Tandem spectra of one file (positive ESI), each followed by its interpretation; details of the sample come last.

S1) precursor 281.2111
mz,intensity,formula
81.0702,30,C6H9+
93.0701,14,C7H9+ (C10H20O3 lost)
95.0857,51,C7H11+ (C10H18O3 lost)
107.0857,14,C8H11+ (C9H18O3 lost)
109.1014,37,C8H13+ (C9H16O3 lost)
121.1015,22,C9H13+ (C8H16O3 lost)
123.1170,13,C9H15+ (C8H14O3 lost)
135.1172,19,C10H15+ (C7H14O3 lost)
147.1171,15,C11H15+ (C6H14O3 lost)
161.1329,14,C12H17+ (C5H12O3 lost)
217.1954,13,C16H25+ (CH2O2 + H2O lost)
253.2166,81,C16H29O2+ (CO lost)
263.2004,14,C17H27O2+ (H2O lost)
281.2108,100,precursor
Annotation: The ion is C17H29O3+. It comes off at 9.7 min.

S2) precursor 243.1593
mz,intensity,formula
81.0702,20,C6H9+ (C7H14O4 lost)
95.0857,29,C7H11+ (C6H12O4 lost)
105.0700,13,C8H9+ (C5H14O4 lost)
119.0858,19,C9H11+ (C4H12O4 lost)
123.0806,13,C8H11O+ (C5H12O3 lost)
133.1014,15,C10H13+ (C3H10O4 lost)
135.1170,10,C10H15+ (C3H8O4 lost)
137.1327,13,C10H17+ (C3H6O4 lost)
161.1328,72,C12H17+ (CH6O4 lost)
171.1170,17,C13H15+ (H8O4 lost)
179.1434,43,C12H19O+ (CH2O2 + H2O lost)
189.1276,26,C13H17O+ (3 H2O lost)
207.1384,13,C13H19O2+ (2 H2O lost)
243.1587,100,precursor
Annotation: The ion is C13H23O4+. It comes off at 9.6 min.

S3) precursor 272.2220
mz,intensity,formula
81.0701,9,C6H9+ (C9H21NO3 lost)
85.0651,6,C5H9O+ (C10H21NO2 lost)
85.1014,16,C6H13+ (C9H17NO3 lost)
95.0857,15,C7H11+ (C8H19NO3 lost)
109.1013,7,C8H13+ (C7H17NO3 lost)
121.1014,12,C9H13+ (C6H17NO3 lost)
135.1170,10,C10H15+ (C5H15NO3 lost)
177.1641,15,C13H21+ (C2H9NO3 lost)
194.1906,17,C13H24N+ (C2H6O3 lost)
195.1749,8,C13H23O+ (C2H7NO2 lost)
209.1902,6,C14H25O+ (CH5NO2 lost)
237.1853,25,C15H25O2+ (H2O + NH3 lost)
240.1961,100,C14H26NO2+ (CH4O lost)
255.1954,12,C15H27O3+ (NH3 lost)
Annotation: The ion is C15H30NO3+. It comes off at 9.7 min.

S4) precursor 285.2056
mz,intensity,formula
81.0702,8,C6H9+
95.0857,11,C7H11+ (C9H18O4 lost)
107.0857,7,C8H11+ (C8H18O4 lost)
109.1014,8,C8H13+ (C8H16O4 lost)
119.0859,8,C9H11+ (C7H18O4 lost)
121.1013,8,C9H13+ (C7H16O4 lost)
133.1014,11,C10H13+ (C6H16O4 lost)
135.1171,7,C10H15+ (C6H14O4 lost)
137.0964,6,C9H13O+ (C7H16O3 lost)
151.1120,7,C10H15O+ (C6H14O3 lost)
203.1798,13,C15H23+ (CH6O4 lost)
221.1906,25,C15H25O+ (CH2O2 + H2O lost)
249.1852,100,C16H25O2+ (2 H2O lost)
285.2061,38,precursor
Annotation: The ion is C16H29O4+. It comes off at 9.6 min.

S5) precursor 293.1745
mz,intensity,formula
95.0858,13,C7H11+ (C10H14O4 lost)
121.1014,13,C9H13+ (C8H12O4 lost)
131.0857,15,C10H11+ (C7H14O4 lost)
179.1070,17,C11H15O2+ (C6H10O2 lost)
191.1069,24,C12H15O2+ (C5H10O2 lost)
193.1227,28,
219.1022,15,
219.1747,16,C15H23O+ (C2H2O3 lost)
233.1543,15,C15H21O2+ (C2H4O2 lost)
247.1696,96,C16H23O2+ (CH2O2 lost)
257.1543,14,C17H21O2+ (2 H2O lost)
275.1646,78,C17H23O3+ (H2O lost)
275.2000,16,
293.1744,100,precursor
Annotation: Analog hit: a known compound | CC(C(=O)O)=C1CCC2(C)CCC(=O)C(C)C2C1=O | [M+H]+ | delta +28.0313 | +C2H4. Formula C17H24O4, [M+H]+. Treat the relationship as a lead only. It comes off at 9.8 min.

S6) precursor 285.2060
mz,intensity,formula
81.0702,23,C6H9+
93.0701,32,C7H9+ (C9H20O4 lost)
95.0857,26,C7H11+ (C9H18O4 lost)
107.0857,24,C8H11+ (C8H18O4 lost)
119.0858,22,C9H11+ (C7H18O4 lost)
121.1014,43,C9H13+ (C7H16O4 lost)
133.1014,32,C10H13+ (C6H16O4 lost)
135.1170,20,C10H15+ (C6H14O4 lost)
147.1170,36,C11H15+ (C5H14O4 lost)
203.1798,43,C15H23+ (CH6O4 lost)
221.1902,25,C15H25O+ (CH2O2 + H2O lost)
225.1121,26,
249.1852,87,C16H25O2+ (2 H2O lost)
285.2068,100,precursor
Annotation: The ion is C16H29O4+. It comes off at 9.7 min.

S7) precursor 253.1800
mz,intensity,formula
81.0702,51,C6H9+ (C9H16O3 lost)
83.0858,32,C6H11+ (C9H14O3 lost)
91.0544,35,C7H7+ (C8H18O3 lost)
93.0701,61,C7H9+ (C8H16O3 lost)
95.0857,64,C7H11+ (C8H14O3 lost)
107.0857,47,C8H11+ (C7H14O3 lost)
109.1014,48,C8H13+ (C7H12O3 lost)
119.0858,51,C9H11+ (C6H14O3 lost)
121.1014,48,C9H13+ (C6H12O3 lost)
133.1014,100,C10H13+ (C5H12O3 lost)
137.0963,33,C9H13O+ (C6H12O2 lost)
189.1640,93,C14H21+ (CH2O2 + H2O lost)
207.1747,34,C14H23O+ (CH2O2 lost)
235.1696,53,C15H23O2+ (H2O lost)
Annotation: The ion is C15H25O3+. It comes off at 9.4 min.

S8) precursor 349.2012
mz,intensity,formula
81.0702,9,C6H9+
95.0856,9,C7H11+
105.0701,8,C8H9+
107.0857,17,C8H11+
121.1015,8,C9H13+
125.0963,9,C8H13O+
133.1015,8,C10H13+
159.1174,9,C12H15+ (C8H14O5 lost)
189.0915,9,C12H13O2+ (C8H16O3 lost)
229.1229,11,C15H17O2+ (C5H12O3 lost)
271.1703,10,C18H23O2+ (C2H6O3 lost)
317.1762,12,C19H25O4+ (CH4O lost)
331.1911,14,C20H27O4+ (H2O lost)
349.2007,100,precursor
Annotation: The ion is C20H29O5+. It comes off at 9.5 min.

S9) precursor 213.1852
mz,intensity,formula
81.0702,39,C6H9+ (C7H16O2 lost)
83.0858,9,C6H11+ (C7H14O2 lost)
85.0650,7,C5H9O+ (C8H16O lost)
93.0701,11,C7H9+ (C6H16O2 lost)
95.0857,44,C7H11+ (C6H14O2 lost)
97.1014,7,C7H13+ (C6H12O2 lost)
99.0806,7,C6H11O+ (C7H14O lost)
107.0857,16,C8H11+ (C5H14O2 lost)
109.1014,10,C8H13+ (C5H12O2 lost)
121.1014,22,
123.1170,8,C9H15+ (C4H10O2 lost)
135.1170,17,C10H15+ (C3H10O2 lost)
177.1641,18,C13H21+ (2 H2O lost)
213.1852,100,precursor
Annotation: Ion C13H25O2+, likely [M+H]+ of C13H24O2; structure open. It comes off at 9.6 min.

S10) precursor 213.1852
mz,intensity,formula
81.0702,54,C6H9+ (C7H16O2 lost)
83.0858,11,C6H11+ (C7H14O2 lost)
85.0651,23,C5H9O+ (C8H16O lost)
93.0701,11,C7H9+ (C6H16O2 lost)
95.0857,28,C7H11+ (C6H14O2 lost)
97.1014,11,C7H13+ (C6H12O2 lost)
99.0806,15,C6H11O+ (C7H14O lost)
107.0857,22,C8H11+ (C5H14O2 lost)
109.1014,16,C8H13+ (C5H12O2 lost)
121.1014,28,
123.1170,31,C9H15+ (C4H10O2 lost)
135.1170,17,C10H15+ (C3H10O2 lost)
177.1641,26,C13H21+ (2 H2O lost)
213.1852,100,precursor
Annotation: Ion C13H25O2+, likely [M+H]+ of C13H24O2; structure open. It comes off at 9.7 min.

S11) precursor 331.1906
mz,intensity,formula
107.0857,14,C8H11+
119.0858,16,C9H11+
121.1014,15,C9H13+
133.1014,14,C10H13+ (C10H14O4 lost)
171.1171,16,C13H15+ (C7H12O4 lost)
189.0914,18,C12H13O2+ (C8H14O2 lost)
264.1680,45,
271.1335,15,C17H19O3+ (C3H8O lost)
271.1696,24,C18H23O2+ (C2H4O2 lost)
282.1783,38,
285.1848,30,C19H25O2+ (CH2O2 lost)
295.1695,17,C20H23O2+ (2 H2O lost)
313.1797,47,C20H25O3+ (H2O lost)
331.1903,100,precursor
Annotation: The ion is C20H27O4+. It comes off at 9.5 min.

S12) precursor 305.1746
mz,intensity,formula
95.0857,19,C7H11+
107.0859,15,C8H11+ (C10H14O4 lost)
109.0651,17,C7H9O+ (C11H16O3 lost)
133.1012,15,C10H13+ (C8H12O4 lost)
157.1015,16,C12H13+ (C6H12O4 lost)
159.1171,16,C12H15+ (C6H10O4 lost)
185.1327,17,C14H17+ (C4H8O4 lost)
227.1435,17,C16H19O+ (C2H6O3 lost)
245.1538,31,C16H21O2+ (C2H4O2 lost)
259.1693,25,C17H23O2+ (CH2O2 lost)
273.1487,18,C17H21O3+ (CH4O lost)
287.1642,37,C18H23O3+ (H2O lost)
287.2003,19,
305.1739,100,precursor
Annotation: The ion is C18H25O4+. It comes off at 9.4 min.

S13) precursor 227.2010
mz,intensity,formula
81.0702,36,C6H9+ (C8H18O2 lost)
83.0858,30,C6H11+ (C8H16O2 lost)
93.0701,20,C7H9+ (C7H18O2 lost)
95.0857,71,C7H11+ (C7H16O2 lost)
107.0857,47,C8H11+ (C6H16O2 lost)
109.1014,75,C8H13+ (C6H14O2 lost)
121.1014,56,C9H13+ (C5H14O2 lost)
123.1170,100,C9H15+ (C5H12O2 lost)
125.0964,20,C8H13O+ (C6H14O lost)
135.1171,60,
149.1328,44,C11H17+ (C3H10O2 lost)
151.1485,86,C11H19+ (C3H8O2 lost)
191.1797,98,C14H23+ (2 H2O lost)
227.2007,39,precursor
Annotation: The ion is C14H27O2+. It comes off at 9.8 min.

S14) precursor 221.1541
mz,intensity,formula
105.0700,5,C8H9+ (C6H12O2 lost)
119.0858,9,C9H11+ (C5H10O2 lost)
121.1014,6,C9H13+ (C5H8O2 lost)
133.1014,11,C10H13+ (C4H8O2 lost)
147.1171,6,C11H15+ (C3H6O2 lost)
151.0758,6,C9H11O2+ (C5H10 lost)
161.0966,6,C11H13O+ (C3H8O lost)
161.1329,28,C12H17+ (C2H4O2 lost)
165.0913,4,C10H13O2+ (C4H8 lost)
175.1486,5,C13H19+ (CH2O2 lost)
189.0914,11,
189.1275,5,C13H17O+ (CH4O lost)
203.1440,5,C14H19O+ (H2O lost)
221.1541,100,precursor
Annotation: The ion is C14H21O2+. It comes off at 9.6 min.

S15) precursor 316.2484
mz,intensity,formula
85.1014,9,C6H13+
88.0759,53,
95.0856,3,
106.0864,100,
203.1797,5,C15H23+ (C2H11NO4 lost)
298.3102,5,
Annotation: The ion is C17H34NO4+. It comes off at 9.8 min.

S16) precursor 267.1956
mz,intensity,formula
81.0702,69,C6H9+ (C10H18O3 lost)
83.0858,47,C6H11+ (C10H16O3 lost)
93.0701,91,C7H9+ (C9H18O3 lost)
95.0857,76,C7H11+ (C9H16O3 lost)
97.1013,44,C7H13+ (C9H14O3 lost)
107.0857,64,C8H11+ (C8H16O3 lost)
109.1014,45,C8H13+ (C8H14O3 lost)
119.0857,54,C9H11+ (C7H16O3 lost)
121.1013,100,C9H13+ (C7H14O3 lost)
133.1014,71,C10H13+ (C6H14O3 lost)
135.1169,49,C10H15+ (C6H12O3 lost)
147.1170,90,C11H15+ (C5H12O3 lost)
203.1798,66,C15H23+ (CH2O2 + H2O lost)
249.1852,77,C16H25O2+ (H2O lost)
Annotation: The ion is C16H27O3+. It comes off at 9.8 min.

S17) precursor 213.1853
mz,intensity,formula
79.0545,6,C6H7+ (C7H18O2 lost)
81.0702,40,C6H9+ (C7H16O2 lost)
83.0858,12,C6H11+ (C7H14O2 lost)
93.0701,13,C7H9+ (C6H16O2 lost)
95.0857,65,C7H11+ (C6H14O2 lost)
97.1014,7,C7H13+ (C6H12O2 lost)
99.0806,6,C6H11O+ (C7H14O lost)
107.0857,17,C8H11+ (C5H14O2 lost)
109.1014,13,C8H13+ (C5H12O2 lost)
121.1014,23,
135.1170,19,C10H15+ (C3H10O2 lost)
137.1327,7,C10H17+ (C3H8O2 lost)
177.1641,16,C13H21+ (2 H2O lost)
213.1852,100,precursor
Annotation: Ion C13H25O2+, likely [M+H]+ of C13H24O2; structure open. It comes off at 9.5 min.

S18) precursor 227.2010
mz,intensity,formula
81.0701,24,C6H9+ (C8H18O2 lost)
83.0858,28,C6H11+ (C8H16O2 lost)
85.0650,18,C5H9O+ (C9H18O lost)
95.0856,98,C7H11+ (C7H16O2 lost)
99.0805,13,C6H11O+ (C8H16O lost)
107.0857,37,C8H11+ (C6H16O2 lost)
109.1013,100,C8H13+ (C6H14O2 lost)
121.1013,66,C9H13+ (C5H14O2 lost)
123.1169,47,C9H15+ (C5H12O2 lost)
135.1169,55,
149.1327,61,C11H17+ (C3H10O2 lost)
151.1483,96,C11H19+ (C3H8O2 lost)
186.1854,14,
191.1796,78,C14H23+ (2 H2O lost)
Annotation: The ion is C14H27O2+. It comes off at 9.7 min.

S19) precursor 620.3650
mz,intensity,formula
97.1014,31,C7H13+
107.0859,13,C8H11+
125.0963,46,C8H13O+
153.0914,20,C9H13O2+
171.1016,14,C9H15O3+
189.1125,49,C9H17O4+
227.1283,100,C12H19O4+
245.1392,11,C12H21O5+
379.2116,10,
397.2229,52,C21H33O7+
415.2336,74,C21H35O8+
549.3067,10,C30H45O9+ (H9NO3 lost)
567.3177,24,C30H47O10+ (2 H2O + NH3 lost)
585.3310,18,
Annotation: Ion formula probably C30H54NO12+. It comes off at 9.6 min.

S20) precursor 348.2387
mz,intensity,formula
83.0494,12,C5H7O+
101.0599,23,C5H9O2+
111.0442,100,C6H7O2+
115.0755,34,C6H11O2+
129.0548,47,C6H9O3+
135.1170,20,C10H15+
143.0705,51,C7H11O3+
147.0654,16,C6H11O4+
153.1277,40,C10H17O+ (C7H17NO5 lost)
161.0812,46,C7H13O4+ (C10H21NO2 lost)
171.1382,11,C10H19O2+ (C7H15NO4 lost)
185.1539,19,C11H21O2+ (C6H13NO4 lost)
281.1748,17,C16H25O4+ (CH9NO2 lost)
331.2137,17,
Annotation: Ion C17H34NO6+, likely [M+NH4]+ of C17H30O6; structure open. Likely class: Fatty Acyls. It comes off at 9.7 min.

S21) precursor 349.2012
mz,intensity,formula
101.0599,23,C5H9O2+
111.0443,85,C6H7O2+
112.0476,43,
115.0756,34,C6H11O2+
129.0549,39,C6H9O3+
143.0705,37,C7H11O3+
144.0740,25,
153.1276,22,C10H17O+ (C10H12O4 lost)
154.1313,27,
161.0812,35,C7H13O4+ (C13H16O lost)
162.0846,25,
282.1782,20,
332.2170,22,
349.1996,100,precursor
Annotation: The ion is C20H29O5+. It comes off at 9.7 min.

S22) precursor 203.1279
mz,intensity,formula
79.0546,7,C6H7+ (C4H12O4 lost)
81.0702,6,C6H9+ (C4H10O4 lost)
83.0858,19,C6H11+ (C4H8O4 lost)
93.0701,7,C7H9+ (C3H10O4 lost)
97.1014,76,C7H13+ (C3H6O4 lost)
107.0857,28,C8H11+ (C2H8O4 lost)
125.0963,100,C8H13O+ (C2H6O3 lost)
135.0806,21,C9H11O+ (CH8O3 lost)
153.0913,16,C9H13O2+ (CH6O2 lost)
157.1227,7,C9H17O2+ (CH2O2 lost)
171.1019,4,C9H15O3+ (CH4O lost)
189.1123,3,
203.1279,34,precursor
Annotation: The ion is C10H19O4+. May be an in-source fragment. It comes off at 9.8 min.

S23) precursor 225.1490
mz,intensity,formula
81.0702,43,C6H9+ (C7H12O3 lost)
95.0857,50,C7H11+ (C6H10O3 lost)
105.0701,35,C8H9+ (C5H12O3 lost)
107.0857,43,C8H11+ (C5H10O3 lost)
109.1014,71,C8H13+ (C5H8O3 lost)
119.0859,53,C9H11+ (C4H10O3 lost)
133.1014,100,C10H13+ (C3H8O3 lost)
137.0964,44,C9H13O+ (C4H8O2 lost)
147.1171,39,C11H15+ (C2H6O3 lost)
149.1329,75,C11H17+ (C2H4O3 lost)
151.1120,37,C10H15O+ (C3H6O2 lost)
189.1640,46,
193.1222,42,C12H17O2+ (CH4O lost)
225.1492,44,precursor
Annotation: The ion is C13H21O3+. It comes off at 9.5 min.

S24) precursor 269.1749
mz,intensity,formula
81.0702,42,C6H9+ (C9H16O4 lost)
93.0701,31,C7H9+ (C8H16O4 lost)
95.0857,100,C7H11+ (C8H14O4 lost)
107.0857,54,C8H11+ (C7H14O4 lost)
109.1014,91,C8H13+ (C7H12O4 lost)
121.1012,50,C9H13+ (C6H12O4 lost)
123.1169,52,C9H15+ (C6H10O4 lost)
135.1171,34,C10H15+ (C5H10O4 lost)
163.1485,34,C12H19+ (C3H6O4 lost)
165.1640,41,C12H21+ (C3H4O4 lost)
209.1524,36,
233.1539,31,C15H21O2+ (2 H2O lost)
251.1638,35,C15H23O3+ (H2O lost)
269.1762,45,precursor
Annotation: The ion is C15H25O4+. It comes off at 9.4 min.

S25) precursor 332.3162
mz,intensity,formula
85.1015,5,C6H13+
88.0759,10,C4H10NO+
101.0600,3,C5H9O2+
102.0915,5,C5H12NO+
111.0442,8,
112.0476,4,
115.0756,3,C6H11O2+
118.0865,8,C5H12NO2+
122.0814,14,C4H12NO3+
129.0549,4,
143.0707,3,
270.2794,36,C17H36NO+ (C2H6O2 lost)
300.2895,34,C18H38NO2+ (CH4O lost)
332.3162,100,precursor
Annotation: The ion is C19H42NO3+. It comes off at 9.7 min.

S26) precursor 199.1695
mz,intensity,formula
81.0702,12,C6H9+ (C6H14O2 lost)
83.0859,8,C6H11+ (C6H12O2 lost)
85.0651,100,C5H9O+ (C7H14O lost)
93.0700,7,C7H9+ (C5H14O2 lost)
95.0858,9,C7H11+ (C5H12O2 lost)
99.0807,11,C6H11O+ (C6H12O lost)
107.0858,9,C8H11+ (C4H12O2 lost)
111.1171,7,C8H15+ (C4H8O2 lost)
121.1016,8,C9H13+ (C3H10O2 lost)
123.1171,13,C9H15+ (C3H8O2 lost)
125.0963,5,C8H13O+ (C4H10O lost)
127.1121,6,C8H15O+ (C4H8O lost)
163.1480,6,C12H19+ (2 H2O lost)
181.1590,23,C12H21O+ (H2O lost)
Annotation: The ion is C12H23O2+. It comes off at 9.3 min.

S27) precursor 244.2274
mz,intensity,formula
81.0702,14,C6H9+ (C8H21NO2 lost)
83.0858,13,C6H11+ (C8H19NO2 lost)
85.0651,11,C5H9O+ (C9H21NO lost)
95.0857,48,C7H11+ (C7H19NO2 lost)
107.0857,15,C8H11+ (C6H19NO2 lost)
109.1014,42,C8H13+ (C6H17NO2 lost)
121.1014,30,C9H13+ (C5H17NO2 lost)
123.1171,26,C9H15+ (C5H15NO2 lost)
127.1120,11,C8H15O+ (C6H15NO lost)
135.1171,29,
149.1328,31,C11H17+ (C3H13NO2 lost)
151.1484,57,C11H19+ (C3H11NO2 lost)
191.1797,100,C14H23+ (2 H2O + NH3 lost)
227.2011,82,C14H27O2+ (NH3 lost)
Annotation: The ion is C14H30NO2+. It comes off at 9.7 min.

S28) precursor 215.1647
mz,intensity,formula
81.0702,80,C6H9+ (C6H14O3 lost)
93.0701,20,C7H9+ (C5H14O3 lost)
95.0857,64,C7H11+ (C5H12O3 lost)
97.1014,15,C7H13+ (C5H10O3 lost)
105.0701,13,C8H9+ (C4H14O3 lost)
109.1014,12,C8H13+ (C4H10O3 lost)
119.0857,11,C9H11+ (C3H12O3 lost)
123.1169,13,C9H15+ (C3H8O3 lost)
137.1327,100,C10H17+ (C2H6O3 lost)
147.1171,75,C11H15+ (CH8O3 lost)
155.1433,15,C10H19O+ (C2H4O2 lost)
165.1277,28,C11H17O+ (CH6O2 lost)
183.1382,20,C11H19O2+ (CH4O lost)
201.1488,94,C11H21O3+ (CH2 lost)
Annotation: Ion C12H23O3+, likely [M+H]+ of C12H22O3; structure open. It comes off at 9.5 min.

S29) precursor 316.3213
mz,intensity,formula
85.1014,2,C6H13+
88.0759,17,
95.0857,1,
106.0864,25,
109.1013,2,C8H13+
121.1013,2,C9H13+ (C10H29NO2 lost)
125.0962,1,C8H13O+ (C11H29NO lost)
203.1797,6,
221.1901,1,
255.2319,3,
267.1953,1,
281.2109,1,
298.3100,1,C19H40NO+ (H2O lost)
316.3210,100,precursor
Annotation: The ion is C19H42NO2+. It comes off at 9.8 min.

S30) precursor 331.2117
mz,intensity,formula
93.0701,19,C7H9+
95.0857,22,C7H11+
101.0599,27,C5H9O2+
107.0857,20,C8H11+
111.0443,100,C6H7O2+
115.0756,41,C6H11O2+
121.1014,24,C9H13+
129.0549,42,C6H9O3+
135.1170,36,C10H15+ (C7H16O6 lost)
143.0705,38,C7H11O3+ (C10H20O3 lost)
153.1278,31,C10H17O+ (C7H14O5 lost)
161.0811,29,C7H13O4+ (C10H18O2 lost)
263.2008,57,
313.1795,25,
Annotation: Ion C17H31O6+, likely [M+H]+ of C17H30O6; structure open. It comes off at 9.7 min.

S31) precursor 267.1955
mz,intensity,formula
81.0702,23,C6H9+ (C10H18O3 lost)
95.0857,37,C7H11+ (C9H16O3 lost)
107.0856,29,C8H11+ (C8H16O3 lost)
109.1014,28,C8H13+ (C8H14O3 lost)
119.0857,23,C9H11+ (C7H16O3 lost)
121.1014,21,C9H13+ (C7H14O3 lost)
133.1014,22,C10H13+ (C6H14O3 lost)
147.1170,28,C11H15+ (C5H12O3 lost)
151.1121,29,C10H15O+ (C6H12O2 lost)
203.1800,27,C15H23+ (CH2O2 + H2O lost)
235.1332,32,
239.2009,53,C15H27O2+ (CO lost)
249.1851,54,C16H25O2+ (H2O lost)
267.1959,100,precursor
Annotation: The ion is C16H27O3+. It comes off at 9.4 min.

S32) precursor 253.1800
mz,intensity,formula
81.0702,26,C6H9+ (C9H16O3 lost)
93.0701,21,C7H9+ (C8H16O3 lost)
95.0493,19,C6H7O+ (C9H18O2 lost)
95.0857,29,C7H11+ (C8H14O3 lost)
109.1014,19,C8H13+ (C7H12O3 lost)
119.0858,25,C9H11+ (C6H14O3 lost)
133.1014,24,C10H13+ (C5H12O3 lost)
135.1170,27,C10H15+ (C5H10O3 lost)
175.1485,22,C13H19+ (C2H6O3 lost)
189.1640,23,
221.1540,28,
225.1854,49,
235.1696,42,C15H23O2+ (H2O lost)
253.1803,100,precursor
Annotation: Level 3: related to the [M+H-H2O]+ ion of 5-hydroxyculmorin, CC1(C)C(O)CCC2(C)C3C(O)CC2(C)C(O)C31, with +O (+15.9949 Da). Ion formula C15H25O3+. The formula is firmer than the structure. It comes off at 9.8 min.

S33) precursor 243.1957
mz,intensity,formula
81.0702,35,C6H9+ (C8H18O3 lost)
83.0859,27,C6H11+ (C8H16O3 lost)
95.0857,48,C7H11+ (C7H16O3 lost)
97.1014,36,C7H13+ (C7H14O3 lost)
109.1014,67,C8H13+ (C6H14O3 lost)
119.0859,16,C9H11+ (C5H16O3 lost)
121.1014,18,C9H13+ (C5H14O3 lost)
123.1170,35,C9H15+ (C5H12O3 lost)
133.1014,20,C10H13+ (C4H14O3 lost)
135.1170,18,
179.1799,24,
189.1641,43,C14H21+ (3 H2O lost)
197.1903,17,
243.1965,100,precursor
Annotation: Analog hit: 12-Hydroxy lauric acid | O=C(O)CCCCCCCCCCCO | [M+H]+ | delta +26.0157 | +C2H2. So [M+H]+ of C14H26O3. The scaffold is a hypothesis. It comes off at 9.7 min.

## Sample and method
Source given for the study: environmental samples
Mass spectrometer: Q-Exactive
Preparation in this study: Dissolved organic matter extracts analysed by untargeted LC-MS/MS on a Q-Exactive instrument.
Method: Q-Exactive LC-MS/MS
Material: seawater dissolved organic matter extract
Dataset: DOM Scripps Pier - 02162016
Keywords: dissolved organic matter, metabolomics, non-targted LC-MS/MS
